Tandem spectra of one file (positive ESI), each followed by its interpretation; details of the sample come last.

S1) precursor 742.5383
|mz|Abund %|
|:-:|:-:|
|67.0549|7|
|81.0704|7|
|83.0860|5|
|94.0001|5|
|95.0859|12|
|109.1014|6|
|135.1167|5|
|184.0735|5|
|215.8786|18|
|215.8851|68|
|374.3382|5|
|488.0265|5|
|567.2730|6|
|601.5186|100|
Composition C41H77NO8P+; not identified further. Confidence 1.00. tR 1096 s.
Peaks:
m/z 601.5186 C39H69O4+
m/z 184.0735 C5H15NO4P+
m/z 135.1167 C10H15+
m/z 109.1014 C8H13+
m/z 95.0859 C7H11+
m/z 83.0860 C6H11+
m/z 81.0704 C6H9+
m/z 67.0549 C5H7+

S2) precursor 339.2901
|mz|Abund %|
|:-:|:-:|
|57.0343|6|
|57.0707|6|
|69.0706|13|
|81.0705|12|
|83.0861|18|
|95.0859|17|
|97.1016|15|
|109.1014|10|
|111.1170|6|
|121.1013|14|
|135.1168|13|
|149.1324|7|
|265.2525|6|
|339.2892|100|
Likely formula C21H40O4 ([M+H-H2O]+, ion C21H39O3+). Confidence 0.96. tR 1097 s.
Peaks:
m/z 339.2892 C21H39O3+ (precursor)
m/z 265.2525 C18H33O+ (C3H6O2 lost)
m/z 149.1324 C11H17+
m/z 135.1168 C10H15+
m/z 121.1013 C9H13+
m/z 111.1170 C8H15+
m/z 109.1014 C8H13+
m/z 97.1016 C7H13+
m/z 95.0859 C7H11+
m/z 83.0861 C6H11+
m/z 81.0705 C6H9+
m/z 69.0706 C5H9+
m/z 57.0707 C4H9+
m/z 57.0343 C3H5O+

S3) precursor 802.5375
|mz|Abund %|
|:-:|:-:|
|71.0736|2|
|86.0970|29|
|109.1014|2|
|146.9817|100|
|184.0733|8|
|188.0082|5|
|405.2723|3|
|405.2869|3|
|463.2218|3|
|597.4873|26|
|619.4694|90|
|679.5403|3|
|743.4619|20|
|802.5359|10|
Likely formula C44H78NO8P ([M+Na]+, ion C44H78NNaO8P+). Confidence 0.95. tR 1098 s.
Peaks:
m/z 802.5359 C44H78NNaO8P+ (precursor)
m/z 743.4619 C41H69NaO8P+ (C3H9N lost)
m/z 188.0082 C4H8NNaO4P+
m/z 146.9817 C2H5NaO4P+
m/z 86.0970 C5H12N+

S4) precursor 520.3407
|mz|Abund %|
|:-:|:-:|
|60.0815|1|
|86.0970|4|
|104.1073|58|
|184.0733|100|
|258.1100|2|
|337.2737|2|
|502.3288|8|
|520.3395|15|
Level 3: LPC 18:2 | C26H50NO7P | [M+H]+. tR 1100 s.
Peaks:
m/z 520.3395 C26H51NO7P+ (precursor)
m/z 502.3288 C26H49NO6P+ (H2O lost)
m/z 184.0733 C5H15NO4P+
m/z 104.1073 C5H14NO+
m/z 86.0970 C5H12N+

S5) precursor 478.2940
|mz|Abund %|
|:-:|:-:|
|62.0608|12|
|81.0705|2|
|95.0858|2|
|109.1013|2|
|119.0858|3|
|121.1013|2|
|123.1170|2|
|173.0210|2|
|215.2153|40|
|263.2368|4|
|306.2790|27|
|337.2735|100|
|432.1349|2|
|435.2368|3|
[M+H]+ of LPE 18:2, C23H44NO7P (rule-based lipid annotation). tR 1100 s.
Peaks:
m/z 337.2735 C21H37O3+
m/z 306.2790 C20H36NO+
m/z 62.0608 C2H8NO+

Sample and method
Source: Euploea core
Acquired on: Q Exactive
Study design: Untargeted metabolomics of a gut segment (midgut, MG1) from the butterfly Euploea core.
Project: Euploeacore ECMG1gutsegment untargeted mzxml
